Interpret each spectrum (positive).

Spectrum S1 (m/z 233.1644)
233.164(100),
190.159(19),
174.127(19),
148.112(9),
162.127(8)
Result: The ion is C14H21N2O+. tR 8.8 min.

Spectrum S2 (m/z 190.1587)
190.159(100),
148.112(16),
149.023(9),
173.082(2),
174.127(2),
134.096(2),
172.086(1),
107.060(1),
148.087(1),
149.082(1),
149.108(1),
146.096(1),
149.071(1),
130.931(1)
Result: The ion is C13H20N+. tR 9.0 min.

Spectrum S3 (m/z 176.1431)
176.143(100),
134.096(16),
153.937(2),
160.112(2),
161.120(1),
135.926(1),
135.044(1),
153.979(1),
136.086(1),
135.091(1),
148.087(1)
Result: The ion is C12H18N+. tR 9.0 min.

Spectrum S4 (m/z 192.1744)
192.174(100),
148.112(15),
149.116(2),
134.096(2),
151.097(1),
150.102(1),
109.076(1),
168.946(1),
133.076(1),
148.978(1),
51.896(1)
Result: The ion is C13H22N+. tR 9.2 min.

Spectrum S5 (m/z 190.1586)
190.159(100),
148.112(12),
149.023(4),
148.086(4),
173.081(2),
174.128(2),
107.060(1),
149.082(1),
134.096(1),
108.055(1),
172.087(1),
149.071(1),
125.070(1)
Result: The ion is C13H20N+. tR 9.2 min.

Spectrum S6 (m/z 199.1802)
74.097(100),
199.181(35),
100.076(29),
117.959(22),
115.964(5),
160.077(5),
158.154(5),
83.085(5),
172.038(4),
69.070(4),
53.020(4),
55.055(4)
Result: Ion C11H23N2O+, likely [M+H]+ of C11H22N2O; structure open. Class: Organic carbonic acids and derivatives. tR 9.4 min.
Chance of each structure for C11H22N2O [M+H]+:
- 3-cyclohexyl-1,1-diethylurea, CCN(CC)C(=O)NC1CCCCC1, p=0.35
- other, p=0.65

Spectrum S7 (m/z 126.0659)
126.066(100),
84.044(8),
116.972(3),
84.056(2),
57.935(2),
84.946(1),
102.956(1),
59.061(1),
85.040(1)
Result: Ion C5H8N3O+, likely [M+H]+ of C5H7N3O; structure open. tR 9.5 min.
Chance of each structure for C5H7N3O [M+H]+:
- 2-amino-4-hydroxy-6-methylpyrimidine, Cc1cc(O)nc(N)n1, p=0.48
- other, p=0.52

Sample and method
Organism: Rattus
Instrument: Q Exactive
Preparation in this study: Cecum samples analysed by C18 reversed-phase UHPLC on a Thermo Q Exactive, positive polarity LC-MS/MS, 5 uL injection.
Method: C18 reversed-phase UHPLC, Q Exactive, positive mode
Material: cecum
Dataset: SEED - Rat Cecum
Repository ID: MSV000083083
